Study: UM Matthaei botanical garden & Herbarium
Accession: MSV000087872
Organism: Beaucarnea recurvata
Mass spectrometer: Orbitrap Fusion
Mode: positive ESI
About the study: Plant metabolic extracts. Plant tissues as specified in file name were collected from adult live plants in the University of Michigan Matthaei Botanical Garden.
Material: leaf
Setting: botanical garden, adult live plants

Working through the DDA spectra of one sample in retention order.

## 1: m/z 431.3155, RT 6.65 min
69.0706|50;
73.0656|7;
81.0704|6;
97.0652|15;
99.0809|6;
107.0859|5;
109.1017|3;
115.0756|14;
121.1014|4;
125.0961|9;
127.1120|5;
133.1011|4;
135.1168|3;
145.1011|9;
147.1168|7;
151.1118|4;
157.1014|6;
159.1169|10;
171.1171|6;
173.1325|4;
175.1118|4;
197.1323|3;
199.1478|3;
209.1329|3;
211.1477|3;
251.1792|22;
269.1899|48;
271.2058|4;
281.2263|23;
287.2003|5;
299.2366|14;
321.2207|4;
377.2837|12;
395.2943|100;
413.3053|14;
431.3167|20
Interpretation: Ion formula C27H43O4+; adduct and structure open. (p = 1.00).
Assigned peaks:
- 69.0706 C5H9+
- 73.0656 C4H9O+
- 81.0704 C6H9+
- 97.0652 C6H9O+
- 99.0809 C6H11O+
- 107.0859 C8H11+
- 115.0756 C6H11O2+
- 121.1014 C9H13+
- 125.0961 C8H13O+
- 127.1120 C8H15O+
- 145.1011 C11H13+
- 147.1168 C11H15+
- 157.1014 C12H13+
- 159.1169 C12H15+
- 171.1171 C13H15+
- 173.1325 C13H17+
- 175.1118 C12H15O+
- 269.1899 C19H25O+
- 281.2263 C21H29+
- 287.2003 C19H27O2+
- 299.2366 C21H31O+
- 377.2837 C27H37O+ (loss of 3 H2O)
- 395.2943 C27H39O2+ (loss of 2 H2O)
- 413.3053 C27H41O3+ (loss of H2O)
- 431.3167 C27H43O4+ precursor

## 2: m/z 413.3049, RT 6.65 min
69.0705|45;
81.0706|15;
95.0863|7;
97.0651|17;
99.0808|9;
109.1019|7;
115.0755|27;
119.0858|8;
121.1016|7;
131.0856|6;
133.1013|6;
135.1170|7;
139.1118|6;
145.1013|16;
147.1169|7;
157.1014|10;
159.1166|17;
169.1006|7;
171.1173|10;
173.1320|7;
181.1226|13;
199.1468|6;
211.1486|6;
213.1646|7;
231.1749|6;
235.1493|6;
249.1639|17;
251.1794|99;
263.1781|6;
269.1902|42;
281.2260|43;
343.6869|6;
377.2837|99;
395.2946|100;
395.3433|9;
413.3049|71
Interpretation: Ion formula C27H41O3+; adduct and structure open. (p = 1.00).
Assigned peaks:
- 69.0705 C5H9+
- 81.0706 C6H9+
- 95.0863 C7H11+
- 97.0651 C6H9O+
- 99.0808 C6H11O+
- 109.1019 C8H13+
- 115.0755 C6H11O2+
- 119.0858 C9H11+
- 121.1016 C9H13+
- 131.0856 C10H11+
- 133.1013 C10H13+
- 135.1170 C10H15+
- 139.1118 C9H15O+
- 145.1013 C11H13+
- 147.1169 C11H15+
- 157.1014 C12H13+
- 159.1166 C12H15+
- 169.1006 C13H13+
- 171.1173 C13H15+
- 173.1320 C13H17+
- 181.1226 C11H17O2+
- 211.1486 C16H19+
- 213.1646 C16H21+
- 231.1749 C16H23O+
- 251.1794 C19H23+
- 269.1902 C19H25O+
- 281.2260 C21H29+
- 377.2837 C27H37O+ (loss of 2 H2O)
- 395.2946 C27H39O2+ (loss of H2O)
- 413.3049 C27H41O3+ precursor

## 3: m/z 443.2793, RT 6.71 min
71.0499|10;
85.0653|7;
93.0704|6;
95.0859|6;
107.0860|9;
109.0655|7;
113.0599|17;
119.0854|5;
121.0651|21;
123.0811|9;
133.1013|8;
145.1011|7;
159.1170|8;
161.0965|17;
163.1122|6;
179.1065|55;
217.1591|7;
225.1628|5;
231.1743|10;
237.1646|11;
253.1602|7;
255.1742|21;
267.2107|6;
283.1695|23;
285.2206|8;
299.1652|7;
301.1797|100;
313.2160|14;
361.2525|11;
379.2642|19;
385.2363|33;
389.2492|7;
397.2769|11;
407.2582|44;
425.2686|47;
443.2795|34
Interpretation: Ion formula C27H39O5+; adduct and structure open. (p = 0.99).
Assigned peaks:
- 71.0499 C4H7O+
- 85.0653 C5H9O+
- 93.0704 C7H9+
- 95.0859 C7H11+
- 107.0860 C8H11+
- 109.0655 C7H9O+
- 113.0599 C6H9O2+
- 119.0854 C9H11+
- 121.0651 C8H9O+
- 123.0811 C8H11O+
- 133.1013 C10H13+
- 145.1011 C11H13+
- 159.1170 C12H15+
- 161.0965 C11H13O+
- 163.1122 C11H15O+
- 179.1065 C11H15O2+
- 217.1591 C15H21O+
- 225.1628 C17H21+
- 231.1743 C16H23O+
- 237.1646 C18H21+
- 253.1602 C18H21O+
- 255.1742 C18H23O+
- 267.2107 C20H27+
- 283.1695 C19H23O2+
- 285.2206 C20H29O+
- 299.1652 C19H23O3+
- 301.1797 C19H25O3+
- 313.2160 C21H29O2+
- 361.2525 C26H33O+ (loss of CH6O4)
- 379.2642 C26H35O2+ (loss of CH2O2 + H2O)
- 385.2363 C24H33O4+ (loss of C3H6O)
- 389.2492 C27H33O2+ (loss of 3 H2O)
- 407.2582 C27H35O3+ (loss of 2 H2O)
- 425.2686 C27H37O4+ (loss of H2O)
- 443.2795 C27H39O5+ precursor

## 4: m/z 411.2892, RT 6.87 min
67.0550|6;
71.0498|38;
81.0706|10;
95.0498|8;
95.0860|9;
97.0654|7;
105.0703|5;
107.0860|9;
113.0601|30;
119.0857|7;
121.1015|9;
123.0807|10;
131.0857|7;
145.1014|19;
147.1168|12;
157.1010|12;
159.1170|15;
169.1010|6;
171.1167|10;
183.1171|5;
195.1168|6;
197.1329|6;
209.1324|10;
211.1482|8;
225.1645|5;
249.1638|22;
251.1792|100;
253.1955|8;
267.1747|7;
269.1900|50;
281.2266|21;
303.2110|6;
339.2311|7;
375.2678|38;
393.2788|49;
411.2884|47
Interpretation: Ion formula C27H39O3+; adduct and structure open. (p = 1.00).
Assigned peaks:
- 67.0550 C5H7+
- 71.0498 C4H7O+
- 81.0706 C6H9+
- 95.0498 C6H7O+
- 95.0860 C7H11+
- 97.0654 C6H9O+
- 105.0703 C8H9+
- 107.0860 C8H11+
- 113.0601 C6H9O2+
- 119.0857 C9H11+
- 121.1015 C9H13+
- 123.0807 C8H11O+
- 131.0857 C10H11+
- 145.1014 C11H13+
- 147.1168 C11H15+
- 157.1010 C12H13+
- 159.1170 C12H15+
- 169.1010 C13H13+
- 171.1167 C13H15+
- 183.1171 C14H15+
- 195.1168 C15H15+
- 197.1329 C15H17+
- 209.1324 C16H17+
- 211.1482 C16H19+
- 225.1645 C17H21+
- 249.1638 C19H21+
- 251.1792 C19H23+
- 253.1955 C19H25+
- 267.1747 C19H23O+
- 269.1900 C19H25O+
- 281.2266 C21H29+
- 339.2311 C23H31O2+ (loss of C4H8O)
- 375.2678 C27H35O+ (loss of 2 H2O)
- 393.2788 C27H37O2+ (loss of H2O)
- 411.2884 C27H39O3+ precursor

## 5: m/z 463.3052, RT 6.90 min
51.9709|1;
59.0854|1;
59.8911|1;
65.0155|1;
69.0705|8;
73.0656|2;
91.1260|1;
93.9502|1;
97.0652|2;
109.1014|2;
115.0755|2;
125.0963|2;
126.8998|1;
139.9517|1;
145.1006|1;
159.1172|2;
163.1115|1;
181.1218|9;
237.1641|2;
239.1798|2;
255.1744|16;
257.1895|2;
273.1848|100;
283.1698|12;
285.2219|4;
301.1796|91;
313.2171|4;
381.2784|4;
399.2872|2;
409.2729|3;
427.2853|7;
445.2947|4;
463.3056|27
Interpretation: Ion formula C27H43O6+; adduct and structure open. (p = 1.00).
Assigned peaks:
- 69.0705 C5H9+
- 181.1218 C11H17O2+
- 255.1744 C18H23O+
- 273.1848 C18H25O2+
- 301.1796 C19H25O3+
- 427.2853 C27H39O4+ (loss of 2 H2O)
- 445.2947 C27H41O5+ (loss of H2O)
- 463.3056 C27H43O6+ precursor

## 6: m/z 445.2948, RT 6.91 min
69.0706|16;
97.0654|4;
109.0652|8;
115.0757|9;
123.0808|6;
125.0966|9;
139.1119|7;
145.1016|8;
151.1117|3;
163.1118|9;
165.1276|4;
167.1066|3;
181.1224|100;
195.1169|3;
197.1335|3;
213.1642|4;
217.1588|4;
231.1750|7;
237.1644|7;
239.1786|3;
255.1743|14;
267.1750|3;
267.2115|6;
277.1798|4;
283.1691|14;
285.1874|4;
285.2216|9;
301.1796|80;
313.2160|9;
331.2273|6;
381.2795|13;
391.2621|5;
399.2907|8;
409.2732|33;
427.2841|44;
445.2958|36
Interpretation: Ion formula C27H41O5+; adduct and structure open. (p = 1.00).
Assigned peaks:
- 69.0706 C5H9+
- 109.0652 C7H9O+
- 115.0757 C6H11O2+
- 123.0808 C8H11O+
- 125.0966 C8H13O+
- 139.1119 C9H15O+
- 145.1016 C11H13+
- 163.1118 C11H15O+
- 181.1224 C11H17O2+
- 217.1588 C15H21O+
- 231.1750 C16H23O+
- 237.1644 C18H21+
- 255.1743 C18H23O+
- 267.2115 C20H27+
- 283.1691 C19H23O2+
- 285.2216 C20H29O+
- 301.1796 C19H25O3+
- 313.2160 C21H29O2+
- 331.2273 C21H31O3+
- 381.2795 C26H37O2+ (loss of CH2O2 + H2O)
- 391.2621 C27H35O2+ (loss of 3 H2O)
- 399.2907 C26H39O3+ (loss of CH2O2)
- 409.2732 C27H37O3+ (loss of 2 H2O)
- 427.2841 C27H39O4+ (loss of H2O)
- 445.2958 C27H41O5+ precursor

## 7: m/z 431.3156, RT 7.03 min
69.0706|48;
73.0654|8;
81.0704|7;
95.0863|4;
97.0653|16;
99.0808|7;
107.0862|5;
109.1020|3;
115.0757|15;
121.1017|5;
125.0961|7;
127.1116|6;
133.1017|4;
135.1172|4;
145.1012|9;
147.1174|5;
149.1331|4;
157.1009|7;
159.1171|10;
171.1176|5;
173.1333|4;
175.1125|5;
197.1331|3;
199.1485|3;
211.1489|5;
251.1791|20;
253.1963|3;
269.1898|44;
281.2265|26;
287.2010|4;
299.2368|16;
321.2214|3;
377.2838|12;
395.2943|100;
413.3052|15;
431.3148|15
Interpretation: Ion formula C27H43O4+; adduct and structure open. (p = 1.00).
Assigned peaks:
- 69.0706 C5H9+
- 73.0654 C4H9O+
- 81.0704 C6H9+
- 95.0863 C7H11+
- 97.0653 C6H9O+
- 99.0808 C6H11O+
- 107.0862 C8H11+
- 115.0757 C6H11O2+
- 121.1017 C9H13+
- 125.0961 C8H13O+
- 127.1116 C8H15O+
- 133.1017 C10H13+
- 135.1172 C10H15+
- 145.1012 C11H13+
- 147.1174 C11H15+
- 149.1331 C11H17+
- 157.1009 C12H13+
- 159.1171 C12H15+
- 171.1176 C13H15+
- 175.1125 C12H15O+
- 211.1489 C16H19+
- 269.1898 C19H25O+
- 281.2265 C21H29+
- 287.2010 C19H27O2+
- 299.2368 C21H31O+
- 377.2838 C27H37O+ (loss of 3 H2O)
- 395.2943 C27H39O2+ (loss of 2 H2O)
- 413.3052 C27H41O3+ (loss of H2O)
- 431.3148 C27H43O4+ precursor

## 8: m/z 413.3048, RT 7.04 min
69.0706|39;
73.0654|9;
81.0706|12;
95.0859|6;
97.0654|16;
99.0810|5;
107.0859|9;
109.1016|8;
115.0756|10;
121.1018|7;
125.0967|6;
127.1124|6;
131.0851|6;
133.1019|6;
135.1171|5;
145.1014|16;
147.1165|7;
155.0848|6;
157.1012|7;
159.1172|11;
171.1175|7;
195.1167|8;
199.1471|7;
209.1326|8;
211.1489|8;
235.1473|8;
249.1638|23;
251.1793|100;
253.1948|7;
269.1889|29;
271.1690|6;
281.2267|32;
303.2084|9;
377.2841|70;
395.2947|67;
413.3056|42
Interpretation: Ion formula C27H41O3+; adduct and structure open. (p = 1.00).
Assigned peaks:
- 69.0706 C5H9+
- 73.0654 C4H9O+
- 81.0706 C6H9+
- 95.0859 C7H11+
- 97.0654 C6H9O+
- 99.0810 C6H11O+
- 107.0859 C8H11+
- 109.1016 C8H13+
- 115.0756 C6H11O2+
- 121.1018 C9H13+
- 125.0967 C8H13O+
- 127.1124 C8H15O+
- 131.0851 C10H11+
- 133.1019 C10H13+
- 135.1171 C10H15+
- 145.1014 C11H13+
- 147.1165 C11H15+
- 155.0848 C12H11+
- 157.1012 C12H13+
- 159.1172 C12H15+
- 171.1175 C13H15+
- 195.1167 C15H15+
- 209.1326 C16H17+
- 211.1489 C16H19+
- 251.1793 C19H23+
- 253.1948 C19H25+
- 269.1889 C19H25O+
- 271.1690 C18H23O2+
- 281.2267 C21H29+
- 377.2841 C27H37O+ (loss of 2 H2O)
- 395.2947 C27H39O2+ (loss of H2O)
- 413.3056 C27H41O3+ precursor

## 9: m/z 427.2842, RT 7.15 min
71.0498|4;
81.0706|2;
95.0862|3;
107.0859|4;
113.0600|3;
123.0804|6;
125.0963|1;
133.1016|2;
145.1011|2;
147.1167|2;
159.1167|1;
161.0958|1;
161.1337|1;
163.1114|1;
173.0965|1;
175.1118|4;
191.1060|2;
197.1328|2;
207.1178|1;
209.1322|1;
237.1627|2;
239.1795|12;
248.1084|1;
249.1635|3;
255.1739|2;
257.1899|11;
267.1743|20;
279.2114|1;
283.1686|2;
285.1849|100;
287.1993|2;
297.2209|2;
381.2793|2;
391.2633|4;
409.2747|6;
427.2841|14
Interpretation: Ion formula C27H39O4+; adduct and structure open. (p = 1.00).
Assigned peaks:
- 123.0804 C8H11O+
- 175.1118 C12H15O+
- 239.1795 C18H23+
- 257.1899 C18H25O+
- 267.1743 C19H23O+
- 285.1849 C19H25O2+
- 409.2747 C27H37O3+ (loss of H2O)
- 427.2841 C27H39O4+ precursor

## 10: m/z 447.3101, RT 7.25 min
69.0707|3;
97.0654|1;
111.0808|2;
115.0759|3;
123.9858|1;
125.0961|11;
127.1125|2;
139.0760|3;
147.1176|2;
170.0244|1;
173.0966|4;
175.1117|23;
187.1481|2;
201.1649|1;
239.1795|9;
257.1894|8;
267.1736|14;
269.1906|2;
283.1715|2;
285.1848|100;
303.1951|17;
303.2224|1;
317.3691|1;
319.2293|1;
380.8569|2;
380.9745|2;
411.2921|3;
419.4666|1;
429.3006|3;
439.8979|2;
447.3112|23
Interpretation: Ion formula C27H43O5+; adduct and structure open. (p = 1.00).
Assigned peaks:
- 125.0961 C8H13O+
- 173.0966 C12H13O+
- 175.1117 C12H15O+
- 239.1795 C18H23+
- 257.1894 C18H25O+
- 285.1848 C19H25O2+
- 303.1951 C19H27O3+
- 447.3112 C27H43O5+ precursor

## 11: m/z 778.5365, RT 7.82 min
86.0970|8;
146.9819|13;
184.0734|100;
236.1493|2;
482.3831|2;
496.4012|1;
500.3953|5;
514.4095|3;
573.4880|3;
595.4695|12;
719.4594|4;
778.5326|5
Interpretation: Ion formula C42H78NNaO8P+; adduct and structure open. Likely class: Glycerophospholipids. (p = 0.97).
Assigned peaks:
- 86.0970 C5H12N+
- 146.9819 C2H5NaO4P+
- 719.4594 C39H69NaO8P+ (loss of C3H9N)
- 778.5326 C42H78NNaO8P+ precursor

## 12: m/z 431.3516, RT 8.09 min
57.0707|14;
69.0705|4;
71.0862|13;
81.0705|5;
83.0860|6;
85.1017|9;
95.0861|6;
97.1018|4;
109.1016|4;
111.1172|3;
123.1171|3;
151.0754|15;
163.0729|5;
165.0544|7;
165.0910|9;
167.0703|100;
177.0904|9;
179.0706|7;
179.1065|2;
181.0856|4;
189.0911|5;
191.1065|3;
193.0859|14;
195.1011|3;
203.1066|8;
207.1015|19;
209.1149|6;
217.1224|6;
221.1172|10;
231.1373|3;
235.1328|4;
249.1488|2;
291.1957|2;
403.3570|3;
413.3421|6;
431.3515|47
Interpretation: Ion formula C28H47O3+; adduct and structure open. Likely class: Prenol lipids. (p = 0.99).
Assigned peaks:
- 57.0707 C4H9+
- 71.0862 C5H11+
- 81.0705 C6H9+
- 83.0860 C6H11+
- 85.1017 C6H13+
- 95.0861 C7H11+
- 97.1018 C7H13+
- 109.1016 C8H13+
- 151.0754 C9H11O2+
- 165.0544 C9H9O3+
- 165.0910 C10H13O2+
- 167.0703 C9H11O3+
- 177.0904 C11H13O2+
- 179.0706 C10H11O3+
- 181.0856 C10H13O3+
- 189.0911 C12H13O2+
- 193.0859 C11H13O3+
- 203.1066 C13H15O2+
- 207.1015 C12H15O3+
- 217.1224 C14H17O2+
- 221.1172 C13H17O3+
- 235.1328 C14H19O3+
- 413.3421 C28H45O2+ (loss of H2O)
- 431.3515 C28H47O3+ precursor

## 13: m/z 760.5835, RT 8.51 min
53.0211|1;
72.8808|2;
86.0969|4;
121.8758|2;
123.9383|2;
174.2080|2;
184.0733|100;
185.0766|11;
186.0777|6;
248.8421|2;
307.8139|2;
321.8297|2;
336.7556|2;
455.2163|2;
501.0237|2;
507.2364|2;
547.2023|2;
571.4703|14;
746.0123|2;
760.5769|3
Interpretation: Level 3: PC 34:1 | C42H82NO8P | [M+H]+. Only the total of carbons and double bonds is known.
Assigned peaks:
- 184.0733 C5H15NO4P+
- 760.5769 C42H83NO8P+ precursor
